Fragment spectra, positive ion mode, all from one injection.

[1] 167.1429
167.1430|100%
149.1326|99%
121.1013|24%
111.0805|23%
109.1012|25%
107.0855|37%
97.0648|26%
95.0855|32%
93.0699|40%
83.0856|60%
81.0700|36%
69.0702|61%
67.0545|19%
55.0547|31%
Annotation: Ion formula C11H19O+; adduct and structure open. Estimated probability 1.00. RT = 327 s.
Peak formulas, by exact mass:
55.0547 C4H7+ (C7H12O lost)
67.0545 C5H7+ (C6H12O lost)
69.0702 C5H9+ (C6H10O lost)
81.0700 C6H9+ (C5H10O lost)
83.0856 C6H11+ (C5H8O lost)
93.0699 C7H9+ (C4H10O lost)
95.0855 C7H11+ (C4H8O lost)
97.0648 C6H9O+ (C5H10 lost)
107.0855 C8H11+ (C3H8O lost)
109.1012 C8H13+ (C3H6O lost)
111.0805 C7H11O+ (C4H8 lost)
121.1013 C9H13+ (C2H6O lost)
149.1326 C11H17+ (H2O lost)
167.1430 C11H19O+ (precursor)

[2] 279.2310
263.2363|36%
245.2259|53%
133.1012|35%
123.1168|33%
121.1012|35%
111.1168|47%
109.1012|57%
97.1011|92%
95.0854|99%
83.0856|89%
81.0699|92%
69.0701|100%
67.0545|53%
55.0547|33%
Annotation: Ion formula C18H31O2+; adduct and structure open. Class: Fatty Acyls. Estimated probability 1.00. RT = 318 s.
Peak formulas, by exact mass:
55.0547 C4H7+
67.0545 C5H7+
69.0701 C5H9+
81.0699 C6H9+ (C12H22O2 lost)
83.0856 C6H11+ (C12H20O2 lost)
95.0854 C7H11+ (C11H20O2 lost)
97.1011 C7H13+ (C11H18O2 lost)
109.1012 C8H13+ (C10H18O2 lost)
111.1168 C8H15+ (C10H16O2 lost)
121.1012 C9H13+ (C9H18O2 lost)
123.1168 C9H15+ (C9H16O2 lost)
133.1012 C10H13+ (C8H18O2 lost)

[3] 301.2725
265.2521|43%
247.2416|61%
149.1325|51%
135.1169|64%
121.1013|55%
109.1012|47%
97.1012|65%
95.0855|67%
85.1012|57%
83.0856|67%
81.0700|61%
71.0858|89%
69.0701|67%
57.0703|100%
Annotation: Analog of 16-hydroxypalmitic acid (O=C(O)CCCCCCCCCCCCCCCO); mass difference +28.0313, +C2H4. (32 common, 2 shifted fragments) That gives C18H36O3 ([M+H]+). Probably C2H4 more (chain two carbons longer, or two methyls); the site is not known. The scaffold is a hypothesis. RT = 328 s.
Peak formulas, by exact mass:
57.0703 C4H9+
69.0701 C5H9+
71.0858 C5H11+
81.0700 C6H9+
83.0856 C6H11+
85.1012 C6H13+
95.0855 C7H11+
97.1012 C7H13+
109.1012 C8H13+ (C10H24O3 lost)
121.1013 C9H13+ (C9H24O3 lost)
135.1169 C10H15+ (C8H22O3 lost)
149.1325 C11H17+ (C7H20O3 lost)
247.2416 C18H31+ (3 H2O lost)
265.2521 C18H33O+ (2 H2O lost)

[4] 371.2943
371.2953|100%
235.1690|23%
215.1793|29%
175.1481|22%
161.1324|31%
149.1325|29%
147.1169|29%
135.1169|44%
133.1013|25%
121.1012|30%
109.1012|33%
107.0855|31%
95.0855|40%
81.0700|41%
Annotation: Ion formula C25H39O2+; adduct and structure open. Class: Steroids and steroid derivatives. Estimated probability 1.00. RT = 325 s.
Peak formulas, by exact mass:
81.0700 C6H9+
95.0855 C7H11+
107.0855 C8H11+
109.1012 C8H13+
121.1012 C9H13+
133.1013 C10H13+
135.1169 C10H15+
147.1169 C11H15+
149.1325 C11H17+
161.1324 C12H17+
175.1481 C13H19+ (C12H20O2 lost)
215.1793 C16H23+ (C9H16O2 lost)
235.1690 C15H23O2+ (C10H16 lost)
371.2953 C25H39O2+ (precursor)

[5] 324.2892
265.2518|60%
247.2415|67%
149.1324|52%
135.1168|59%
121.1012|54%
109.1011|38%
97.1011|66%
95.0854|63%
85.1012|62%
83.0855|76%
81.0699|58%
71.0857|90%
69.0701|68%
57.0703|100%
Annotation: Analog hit: FA 18:1 amide | [M+H]+ | delta +42.0106 | +C2H2O. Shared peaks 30, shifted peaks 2. Likely C20H37NO2, observed as [M+H]+. Most simply an acetyl group added, position undetermined. Treat the relationship as a lead only. RT = 327 s.
Peak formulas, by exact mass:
57.0703 C4H9+
69.0701 C5H9+
71.0857 C5H11+
81.0699 C6H9+
83.0855 C6H11+
85.1012 C6H13+
95.0854 C7H11+
97.1011 C7H13+
109.1011 C8H13+
121.1012 C9H13+
135.1168 C10H15+ (C10H23NO2 lost)
149.1324 C11H17+ (C9H21NO2 lost)
247.2415 C18H31+ (C2H7NO2 lost)
265.2518 C18H33O+ (C2H5NO lost)

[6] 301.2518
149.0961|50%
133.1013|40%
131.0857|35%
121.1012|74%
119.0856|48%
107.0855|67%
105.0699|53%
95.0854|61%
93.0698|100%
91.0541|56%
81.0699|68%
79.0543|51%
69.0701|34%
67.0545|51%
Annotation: Ion formula C21H33O+; adduct and structure open. Estimated probability 0.99. RT = 324 s.
Peak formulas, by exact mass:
67.0545 C5H7+
69.0701 C5H9+
79.0543 C6H7+
81.0699 C6H9+
91.0541 C7H7+
93.0698 C7H9+
95.0854 C7H11+
105.0699 C8H9+ (C13H24O lost)
107.0855 C8H11+ (C13H22O lost)
119.0856 C9H11+ (C12H22O lost)
121.1012 C9H13+ (C12H20O lost)
131.0857 C10H11+ (C11H22O lost)
133.1013 C10H13+ (C11H20O lost)
149.0961 C10H13O+ (C11H20 lost)

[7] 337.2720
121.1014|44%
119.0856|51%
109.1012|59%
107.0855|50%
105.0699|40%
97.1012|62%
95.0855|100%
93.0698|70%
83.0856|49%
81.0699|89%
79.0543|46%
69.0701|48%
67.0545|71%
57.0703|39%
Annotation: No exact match. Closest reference: FA 18:3;O ([M+H]+ 295.2268), shifted by +42.0470 (+C3H6). 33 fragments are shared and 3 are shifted. Likely C21H36O3, observed as [M+H]+. Reads as C3H6 more (longer chain). The link is tentative. RT = 318 s.
Peak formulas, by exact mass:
57.0703 C4H9+
67.0545 C5H7+
69.0701 C5H9+
79.0543 C6H7+
81.0699 C6H9+
83.0856 C6H11+
93.0698 C7H9+
95.0855 C7H11+
97.1012 C7H13+
105.0699 C8H9+
107.0855 C8H11+
109.1012 C8H13+
119.0856 C9H11+
121.1014 C9H13+

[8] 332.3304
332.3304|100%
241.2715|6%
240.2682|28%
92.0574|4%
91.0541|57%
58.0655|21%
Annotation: Benzyl-dimethyl-tetradecylammonium, CCCCCCCCCCCCCC[N+](C)(C)Cc1ccccc1 or a close isomer (C23H42N, [M]+). Class: Benzene and substituted derivatives. Estimated probability 0.97. RT = 317 s.
Structure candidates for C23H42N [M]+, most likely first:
97% Benzyl-dimethyl-tetradecylammonium, CCCCCCCCCCCCCC[N+](C)(C)Cc1ccccc1
3% other
Peak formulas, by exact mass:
58.0655 C3H8N+
91.0541 C7H7+
240.2682 C16H34N+ (C7H8 lost)
332.3304 C23H42N+ (precursor)

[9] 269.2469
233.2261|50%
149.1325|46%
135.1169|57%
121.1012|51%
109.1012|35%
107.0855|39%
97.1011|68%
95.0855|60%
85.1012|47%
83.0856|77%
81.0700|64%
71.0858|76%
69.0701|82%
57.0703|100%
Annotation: Ion formula C17H33O2+; adduct and structure open. Class: Fatty Acyls. Estimated probability 1.00. RT = 321 s.
Structure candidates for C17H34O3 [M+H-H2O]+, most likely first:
7% methyl 7-hydroxyhexadecanoate, CCCCCCCCCC(O)CCCCCC(=O)OC
7% methyl 10-hydroxyhexadecanoate, CCCCCCC(O)CCCCCCCCC(=O)OC
6% methyl 8-hydroxyhexadecanoate, CCCCCCCCC(O)CCCCCCC(=O)OC
5% methyl 6-hydroxyhexadecanoate, CCCCCCCCCCC(O)CCCCC(=O)OC
3% methyl 9-hydroxyhexadecanoate, CCCCCCCC(O)CCCCCCCC(=O)OC
72% other
Peak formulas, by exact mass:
57.0703 C4H9+
69.0701 C5H9+
71.0858 C5H11+ (C12H22O2 lost)
81.0700 C6H9+ (C11H24O2 lost)
83.0856 C6H11+ (C11H22O2 lost)
85.1012 C6H13+ (C11H20O2 lost)
95.0855 C7H11+ (C10H22O2 lost)
97.1011 C7H13+ (C10H20O2 lost)
107.0855 C8H11+ (C9H22O2 lost)
109.1012 C8H13+ (C9H20O2 lost)
121.1012 C9H13+ (C8H20O2 lost)
135.1169 C10H15+ (C7H18O2 lost)
233.2261 C17H29+ (2 H2O lost)

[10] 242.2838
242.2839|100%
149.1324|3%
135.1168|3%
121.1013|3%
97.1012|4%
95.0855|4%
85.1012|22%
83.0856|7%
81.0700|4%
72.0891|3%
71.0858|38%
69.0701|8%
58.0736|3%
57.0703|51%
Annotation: Ion formula C16H36N+; adduct and structure open. Class: Organonitrogen compounds. Estimated probability 1.00. RT = 326 s.
Peak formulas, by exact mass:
57.0703 C4H9+ (C12H27N lost)
69.0701 C5H9+ (C11H27N lost)
71.0858 C5H11+ (C11H25N lost)
83.0856 C6H11+ (C10H25N lost)
85.1012 C6H13+ (C10H23N lost)
97.1012 C7H13+ (C9H23N lost)
242.2839 C16H36N+ (precursor)

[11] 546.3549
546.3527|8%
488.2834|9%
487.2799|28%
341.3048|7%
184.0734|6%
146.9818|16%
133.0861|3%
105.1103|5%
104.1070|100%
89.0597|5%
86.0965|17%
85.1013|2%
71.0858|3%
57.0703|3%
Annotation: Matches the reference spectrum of LPC 18:0: C26H54NO7P, ion [M+Na]+. Belongs to lysophosphatidylcholine. RT = 329 s.
Peak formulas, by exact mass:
57.0703 C4H9+
71.0858 C5H11+
85.1013 C6H13+
86.0965 C5H12N+
104.1070 C5H14NO+
146.9818 C2H5NaO4P+
341.3048 C21H41O3+
487.2799 C23H45NaO7P+ (C3H9N lost)
546.3527 C26H54NNaO7P+ (precursor)

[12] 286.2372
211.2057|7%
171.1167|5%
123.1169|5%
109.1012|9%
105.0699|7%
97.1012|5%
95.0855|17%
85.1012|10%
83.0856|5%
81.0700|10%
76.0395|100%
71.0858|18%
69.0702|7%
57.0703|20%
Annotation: [M+H]+ of C16H31NO3. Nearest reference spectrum Gly-C14:0, CCCCCCCCCCCCCC(=O)NCC(=O)O; the fit is partial, so an isomer is as likely. The spectrum does not place double bonds or branches. Class: Organic acids and derivatives / Carboxylic acids and derivatives. RT = 321 s.
Peak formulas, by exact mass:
57.0703 C4H9+
69.0702 C5H9+
71.0858 C5H11+
76.0395 C2H6NO2+
81.0700 C6H9+
83.0856 C6H11+
85.1012 C6H13+
95.0855 C7H11+ (C9H21NO3 lost)
97.1012 C7H13+ (C9H19NO3 lost)
109.1012 C8H13+ (C8H19NO3 lost)
123.1169 C9H15+ (C7H17NO3 lost)

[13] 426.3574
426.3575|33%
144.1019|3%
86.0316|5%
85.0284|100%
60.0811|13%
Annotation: Ion formula C25H48NO4+; adduct and structure open. Class: Fatty Acyls. Estimated probability 1.00. RT = 317 s.
Peak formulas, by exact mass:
60.0811 C3H10N+
85.0284 C4H5O2+
426.3575 C25H48NO4+ (precursor)

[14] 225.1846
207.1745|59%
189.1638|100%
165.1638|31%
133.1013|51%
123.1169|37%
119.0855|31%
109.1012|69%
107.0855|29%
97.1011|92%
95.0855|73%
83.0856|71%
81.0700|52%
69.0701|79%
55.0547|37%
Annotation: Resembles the [M+H-H2O]+ spectrum of 12-Hydroxy lauric acid (O=C(O)CCCCCCCCCCCO, m/z 199.1693); the precursor differs by +C2H2. 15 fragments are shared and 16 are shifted. That gives C14H25O2+. Most simply C2H2 more (two carbons and a double bond), position undetermined. The link is tentative. RT = 320 s.
Peak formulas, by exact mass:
55.0547 C4H7+ (C10H18O2 lost)
69.0701 C5H9+ (C9H16O2 lost)
81.0700 C6H9+ (C8H16O2 lost)
83.0856 C6H11+ (C8H14O2 lost)
95.0855 C7H11+ (C7H14O2 lost)
97.1011 C7H13+ (C7H12O2 lost)
107.0855 C8H11+ (C6H14O2 lost)
109.1012 C8H13+ (C6H12O2 lost)
119.0855 C9H11+ (C5H14O2 lost)
123.1169 C9H15+ (C5H10O2 lost)
165.1638 C12H21+ (C2H4O2 lost)
189.1638 C14H21+ (2 H2O lost)
207.1745 C14H23O+ (H2O lost)

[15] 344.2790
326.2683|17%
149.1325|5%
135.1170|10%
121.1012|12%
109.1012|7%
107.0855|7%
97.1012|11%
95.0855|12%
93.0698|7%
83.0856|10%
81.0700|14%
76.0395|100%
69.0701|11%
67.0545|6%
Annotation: Ion formula C19H38NO4+; adduct and structure open. Class: Carboxylic acids and derivatives. Estimated probability 1.00. RT = 326 s.
Peak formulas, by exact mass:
67.0545 C5H7+
69.0701 C5H9+
76.0395 C2H6NO2+
81.0700 C6H9+
83.0856 C6H11+
93.0698 C7H9+
95.0855 C7H11+
97.1012 C7H13+
107.0855 C8H11+
109.1012 C8H13+
121.1012 C9H13+
135.1170 C10H15+
149.1325 C11H17+ (C8H21NO4 lost)
326.2683 C19H36NO3+ (H2O lost)

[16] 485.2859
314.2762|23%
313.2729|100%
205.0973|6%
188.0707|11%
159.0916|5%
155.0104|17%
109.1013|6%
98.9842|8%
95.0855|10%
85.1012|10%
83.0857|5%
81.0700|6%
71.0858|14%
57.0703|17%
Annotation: [M+H]+ of C22H45O9P. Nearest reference: LPG 16:0; the fit is partial. Belongs to lysophosphatidylglycerol. RT = 323 s.
Peak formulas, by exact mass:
109.1013 C8H13+
155.0104 C3H8O5P+
313.2729 C19H37O3+ (C3H9O6P lost)

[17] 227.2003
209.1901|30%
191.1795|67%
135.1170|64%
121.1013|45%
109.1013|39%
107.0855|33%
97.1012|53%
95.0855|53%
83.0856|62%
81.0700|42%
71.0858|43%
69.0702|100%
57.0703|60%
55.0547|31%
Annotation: Ion formula C14H27O2+; adduct and structure open. Estimated probability 1.00. RT = 328 s.
Peak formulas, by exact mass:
55.0547 C4H7+ (C10H20O2 lost)
57.0703 C4H9+ (C10H18O2 lost)
69.0702 C5H9+ (C9H18O2 lost)
71.0858 C5H11+ (C9H16O2 lost)
81.0700 C6H9+ (C8H18O2 lost)
83.0856 C6H11+ (C8H16O2 lost)
95.0855 C7H11+ (C7H16O2 lost)
97.1012 C7H13+ (C7H14O2 lost)
107.0855 C8H11+ (C6H16O2 lost)
109.1013 C8H13+ (C6H14O2 lost)
121.1013 C9H13+ (C5H14O2 lost)
191.1795 C14H23+ (2 H2O lost)
209.1901 C14H25O+ (H2O lost)

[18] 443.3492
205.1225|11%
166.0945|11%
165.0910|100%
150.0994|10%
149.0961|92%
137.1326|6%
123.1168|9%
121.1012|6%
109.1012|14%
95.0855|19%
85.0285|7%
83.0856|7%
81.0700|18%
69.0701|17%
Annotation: Ion formula C29H47O3+; adduct and structure open. Class: Prenol lipids. Estimated probability 0.99. RT = 316 s.
Peak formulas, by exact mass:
69.0701 C5H9+
81.0700 C6H9+
83.0856 C6H11+
85.0285 C4H5O2+
95.0855 C7H11+
109.1012 C8H13+
121.1012 C9H13+
123.1168 C9H15+
137.1326 C10H17+
149.0961 C10H13O+
165.0910 C10H13O2+
205.1225 C13H17O2+

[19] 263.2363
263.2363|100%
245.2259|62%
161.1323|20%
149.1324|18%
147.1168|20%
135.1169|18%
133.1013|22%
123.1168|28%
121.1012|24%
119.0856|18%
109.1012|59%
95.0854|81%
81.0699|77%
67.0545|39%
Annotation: Ion formula C18H31O+; adduct and structure open. Class: Fatty Acyls. Estimated probability 1.00. RT = 320 s.
Peak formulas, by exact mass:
67.0545 C5H7+ (C13H24O lost)
81.0699 C6H9+ (C12H22O lost)
95.0854 C7H11+ (C11H20O lost)
109.1012 C8H13+ (C10H18O lost)
119.0856 C9H11+ (C9H20O lost)
121.1012 C9H13+ (C9H18O lost)
123.1168 C9H15+ (C9H16O lost)
133.1013 C10H13+ (C8H18O lost)
135.1169 C10H15+ (C8H16O lost)
147.1168 C11H15+ (C7H16O lost)
149.1324 C11H17+ (C7H14O lost)
161.1323 C12H17+ (C6H14O lost)
245.2259 C18H29+ (H2O lost)
263.2363 C18H31O+ (precursor)

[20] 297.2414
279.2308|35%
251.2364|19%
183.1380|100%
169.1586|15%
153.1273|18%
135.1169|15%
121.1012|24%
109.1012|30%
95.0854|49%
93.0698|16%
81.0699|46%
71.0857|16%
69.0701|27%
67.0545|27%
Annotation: Ion formula C18H33O3+; adduct and structure open. Estimated probability 1.00. RT = 325 s.
Peak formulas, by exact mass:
67.0545 C5H7+
69.0701 C5H9+
71.0857 C5H11+
81.0699 C6H9+
93.0698 C7H9+
95.0854 C7H11+
109.1012 C8H13+ (C10H20O3 lost)
121.1012 C9H13+ (C9H20O3 lost)
135.1169 C10H15+ (C8H18O3 lost)
153.1273 C10H17O+ (C8H16O2 lost)
169.1586 C11H21O+ (C7H12O2 lost)
183.1380 C11H19O2+ (C7H14O lost)
251.2364 C17H31O+ (CH2O2 lost)
279.2308 C18H31O2+ (H2O lost)

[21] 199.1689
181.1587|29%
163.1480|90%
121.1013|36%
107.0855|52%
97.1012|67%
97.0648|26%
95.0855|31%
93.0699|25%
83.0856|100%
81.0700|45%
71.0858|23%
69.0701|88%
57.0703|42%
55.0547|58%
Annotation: Ion formula C12H23O2+; adduct and structure open. Estimated probability 1.00. RT = 328 s.
Structure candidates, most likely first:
30% 5-Dodecanolide, CCCCCCCC1CCCC(=O)O1 as [M+H]+
3% 3-hydroxylauric acid, CCCCCCCCCC(O)CC(=O)O as [M+H-H2O]+
67% other
Peak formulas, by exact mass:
55.0547 C4H7+ (C8H16O2 lost)
57.0703 C4H9+ (C8H14O2 lost)
69.0701 C5H9+ (C7H14O2 lost)
71.0858 C5H11+ (C7H12O2 lost)
81.0700 C6H9+ (C6H14O2 lost)
83.0856 C6H11+ (C6H12O2 lost)
93.0699 C7H9+ (C5H14O2 lost)
95.0855 C7H11+ (C5H12O2 lost)
97.0648 C6H9O+ (C6H14O lost)
97.1012 C7H13+ (C5H10O2 lost)
107.0855 C8H11+ (C4H12O2 lost)
121.1013 C9H13+ (C3H10O2 lost)
163.1480 C12H19+ (2 H2O lost)
181.1587 C12H21O+ (H2O lost)

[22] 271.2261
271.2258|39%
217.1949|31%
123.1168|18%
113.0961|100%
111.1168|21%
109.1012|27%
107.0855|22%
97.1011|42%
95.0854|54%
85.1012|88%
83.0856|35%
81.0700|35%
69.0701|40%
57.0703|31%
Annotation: Ion C16H31O3+, likely [M+H]+ of C16H30O3; structure open. Estimated probability 0.89. RT = 317 s.
Peak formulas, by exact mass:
57.0703 C4H9+
69.0701 C5H9+
81.0700 C6H9+ (C10H22O3 lost)
83.0856 C6H11+ (C10H20O3 lost)
85.1012 C6H13+ (C10H18O3 lost)
95.0854 C7H11+ (C9H20O3 lost)
97.1011 C7H13+ (C9H18O3 lost)
107.0855 C8H11+ (C8H20O3 lost)
109.1012 C8H13+ (C8H18O3 lost)
111.1168 C8H15+ (C8H16O3 lost)
113.0961 C7H13O+ (C9H18O2 lost)
123.1168 C9H15+ (C7H16O3 lost)
217.1949 C16H25+ (3 H2O lost)
271.2258 C16H31O3+ (precursor)

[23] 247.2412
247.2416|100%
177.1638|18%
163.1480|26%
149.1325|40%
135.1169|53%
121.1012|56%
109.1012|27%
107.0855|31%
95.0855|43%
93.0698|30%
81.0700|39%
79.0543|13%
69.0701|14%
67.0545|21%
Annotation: Ion formula C18H31+; adduct and structure open. Estimated probability 1.00. RT = 328 s.
Peak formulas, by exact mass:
67.0545 C5H7+ (C13H24 lost)
69.0701 C5H9+ (C13H22 lost)
79.0543 C6H7+ (C12H24 lost)
81.0700 C6H9+ (C12H22 lost)
93.0698 C7H9+ (C11H22 lost)
95.0855 C7H11+ (C11H20 lost)
107.0855 C8H11+ (C10H20 lost)
109.1012 C8H13+ (C10H18 lost)
121.1012 C9H13+ (C9H18 lost)
135.1169 C10H15+ (C8H16 lost)
149.1325 C11H17+ (C7H14 lost)
163.1480 C12H19+ (C6H12 lost)
177.1638 C13H21+ (C5H10 lost)
247.2416 C18H31+ (precursor)

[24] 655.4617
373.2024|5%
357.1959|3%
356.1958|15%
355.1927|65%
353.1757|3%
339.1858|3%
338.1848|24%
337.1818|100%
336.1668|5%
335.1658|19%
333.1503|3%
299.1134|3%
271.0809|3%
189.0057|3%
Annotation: No confident match or formula. RT = 330 s

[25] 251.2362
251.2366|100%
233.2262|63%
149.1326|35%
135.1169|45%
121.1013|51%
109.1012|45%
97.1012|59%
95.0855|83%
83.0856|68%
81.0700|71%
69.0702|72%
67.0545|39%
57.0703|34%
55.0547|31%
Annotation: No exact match. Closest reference: FA 18:1 ([M+H-H2O]+ 265.2526), shifted by -14.0157 (-CH2). (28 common, 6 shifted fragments) Ion formula C17H31O+. May be an in-source fragment of scan 20. RT = 321 s.
Peak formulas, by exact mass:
55.0547 C4H7+ (C13H24O lost)
57.0703 C4H9+ (C13H22O lost)
67.0545 C5H7+ (C12H24O lost)
69.0702 C5H9+ (C12H22O lost)
81.0700 C6H9+ (C11H22O lost)
83.0856 C6H11+ (C11H20O lost)
95.0855 C7H11+ (C10H20O lost)
97.1012 C7H13+ (C10H18O lost)
109.1012 C8H13+ (C9H18O lost)
121.1013 C9H13+ (C8H18O lost)
135.1169 C10H15+ (C7H16O lost)
149.1326 C11H17+ (C6H14O lost)
233.2262 C17H29+ (H2O lost)
251.2366 C17H31O+ (precursor)

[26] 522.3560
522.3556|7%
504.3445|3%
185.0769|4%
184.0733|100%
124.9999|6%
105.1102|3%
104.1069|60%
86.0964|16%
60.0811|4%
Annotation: LPC 18:1, C26H52NO7P, [M+H]+; lysophosphatidylcholine by its class-specific fragments. RT = 322 s.
Peak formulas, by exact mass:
60.0811 C3H10N+
86.0964 C5H12N+
104.1069 C5H14NO+
124.9999 C2H6O4P+
184.0733 C5H15NO4P+
522.3556 C26H53NO7P+ (precursor)

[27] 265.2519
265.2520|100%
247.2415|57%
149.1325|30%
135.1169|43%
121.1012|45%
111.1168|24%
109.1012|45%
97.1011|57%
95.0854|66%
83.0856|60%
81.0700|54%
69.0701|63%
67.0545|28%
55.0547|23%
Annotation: Ion formula C18H33O+; adduct and structure open. Class: Fatty Acyls. Estimated probability 1.00. RT = 327 s.
Peak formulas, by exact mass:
55.0547 C4H7+
67.0545 C5H7+ (C13H26O lost)
69.0701 C5H9+ (C13H24O lost)
81.0700 C6H9+ (C12H24O lost)
83.0856 C6H11+ (C12H22O lost)
95.0854 C7H11+ (C11H22O lost)
97.1011 C7H13+ (C11H20O lost)
109.1012 C8H13+ (C10H20O lost)
111.1168 C8H15+ (C10H18O lost)
121.1012 C9H13+ (C9H20O lost)
135.1169 C10H15+ (C8H18O lost)
149.1325 C11H17+ (C7H16O lost)
247.2415 C18H31+ (H2O lost)
265.2520 C18H33O+ (precursor)

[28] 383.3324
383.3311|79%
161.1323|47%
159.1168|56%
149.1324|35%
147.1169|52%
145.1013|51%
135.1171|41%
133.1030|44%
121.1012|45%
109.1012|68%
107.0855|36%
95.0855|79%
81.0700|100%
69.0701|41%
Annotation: Ion formula C27H43O+; adduct and structure open. Class: Steroids and steroid derivatives. Estimated probability 1.00. RT = 316 s.
Structure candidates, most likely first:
25% 7-dehydrodesmosterol, CC(C)=CCCC(C)C1CCC2C3=CC=C4CC(O)CCC4(C)C3CCC21C as [M+H]+
8% cholest-5-ene-3beta,7alpha,26-triol, CC(CO)CCCC(C)C1CCC2C3C(O)C=C4CC(O)CCC4(C)C3CCC12C as [M+H-2H2O]+
3% 24,26-dihydroxycholesterol, CC(CO)C(O)CCC(C)C1CCC2C3CC=C4CC(O)CCC4(C)C3CCC12C as [M+H-2H2O]+
64% other
Peak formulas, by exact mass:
69.0701 C5H9+
81.0700 C6H9+
95.0855 C7H11+
107.0855 C8H11+
109.1012 C8H13+
121.1012 C9H13+
135.1171 C10H15+
145.1013 C11H13+
147.1169 C11H15+
149.1324 C11H17+
159.1168 C12H15+
161.1323 C12H17+
383.3311 C27H43O+ (precursor)

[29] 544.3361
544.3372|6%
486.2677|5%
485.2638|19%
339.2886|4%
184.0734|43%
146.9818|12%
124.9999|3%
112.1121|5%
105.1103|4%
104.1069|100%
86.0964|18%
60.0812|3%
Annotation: C26H52NO7P, [M+Na]+: LPC 18:1 or an isomer (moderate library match). Class: lysophosphatidylcholine. RT = 317 s.
Peak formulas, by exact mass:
86.0964 C5H12N+
104.1069 C5H14NO+
146.9818 C2H5NaO4P+
485.2638 C23H43NaO7P+ (C3H9N lost)
544.3372 C26H52NNaO7P+ (precursor)

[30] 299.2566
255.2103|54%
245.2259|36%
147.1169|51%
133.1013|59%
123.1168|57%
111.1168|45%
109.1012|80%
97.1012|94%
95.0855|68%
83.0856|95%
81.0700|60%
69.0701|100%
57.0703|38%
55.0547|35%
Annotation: Ion formula C18H35O3+; adduct and structure open. Estimated probability 1.00. RT = 320 s.
Peak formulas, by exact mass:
55.0547 C4H7+
57.0703 C4H9+
69.0701 C5H9+
81.0700 C6H9+
83.0856 C6H11+
95.0855 C7H11+
97.1012 C7H13+
109.1012 C8H13+ (C10H22O3 lost)
111.1168 C8H15+ (C10H20O3 lost)
123.1168 C9H15+ (C9H20O3 lost)
133.1013 C10H13+ (C8H22O3 lost)
147.1169 C11H15+ (C7H20O3 lost)
245.2259 C18H29+ (3 H2O lost)

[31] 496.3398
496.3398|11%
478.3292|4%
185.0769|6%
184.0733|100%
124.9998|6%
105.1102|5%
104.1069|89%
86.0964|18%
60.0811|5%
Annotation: Level 3: LPC 16:0 | C24H50NO7P | [M+H]+. RT = 319 s.
Peak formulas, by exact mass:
60.0811 C3H10N+
86.0964 C5H12N+
104.1069 C5H14NO+
124.9998 C2H6O4P+
184.0733 C5H15NO4P+
478.3292 C24H49NO6P+ (H2O lost)
496.3398 C24H51NO7P+ (precursor)

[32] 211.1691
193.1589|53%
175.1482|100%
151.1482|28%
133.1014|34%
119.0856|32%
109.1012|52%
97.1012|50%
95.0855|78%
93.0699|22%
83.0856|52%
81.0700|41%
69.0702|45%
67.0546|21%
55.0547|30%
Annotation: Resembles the [M+H-H2O]+ spectrum of 12-Hydroxy lauric acid (O=C(O)CCCCCCCCCCCO, m/z 199.1693); the precursor differs by +C. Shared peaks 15, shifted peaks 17. That gives C13H23O2+. Treat the relationship as a lead only. RT = 320 s.
Peak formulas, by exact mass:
55.0547 C4H7+ (C9H16O2 lost)
67.0546 C5H7+ (C8H16O2 lost)
69.0702 C5H9+ (C8H14O2 lost)
81.0700 C6H9+ (C7H14O2 lost)
83.0856 C6H11+ (C7H12O2 lost)
93.0699 C7H9+ (C6H14O2 lost)
95.0855 C7H11+ (C6H12O2 lost)
97.1012 C7H13+ (C6H10O2 lost)
109.1012 C8H13+ (C5H10O2 lost)
133.1014 C10H13+ (C3H10O2 lost)
151.1482 C11H19+ (C2H4O2 lost)
175.1482 C13H19+ (2 H2O lost)
193.1589 C13H21O+ (H2O lost)

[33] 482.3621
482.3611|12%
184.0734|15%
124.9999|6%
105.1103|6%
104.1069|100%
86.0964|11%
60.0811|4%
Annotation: C24H52NO6P, seen as [M+H]+: LPC O-16:0. Branching and the place of the chain on the backbone are not determined. (ether lysophosphatidylcholine). RT = 316 s.
Peak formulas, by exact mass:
60.0811 C3H10N+
86.0964 C5H12N+
104.1069 C5H14NO+
124.9999 C2H6O4P+
184.0734 C5H15NO4P+
482.3611 C24H53NO6P+ (precursor)

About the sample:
Organism: Mus musculus
Acquired on: Q Exactive
Study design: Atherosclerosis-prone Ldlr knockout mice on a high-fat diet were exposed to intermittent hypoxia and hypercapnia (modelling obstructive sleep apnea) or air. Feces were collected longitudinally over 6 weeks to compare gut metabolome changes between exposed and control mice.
Health: healthy
Genotype: Ldlr knockout
Method: RPLC positive mode Q Exactive
Medium: high-fat diet
Time: age 13 weeks
Material: feces
Treatment: air (control)
Project: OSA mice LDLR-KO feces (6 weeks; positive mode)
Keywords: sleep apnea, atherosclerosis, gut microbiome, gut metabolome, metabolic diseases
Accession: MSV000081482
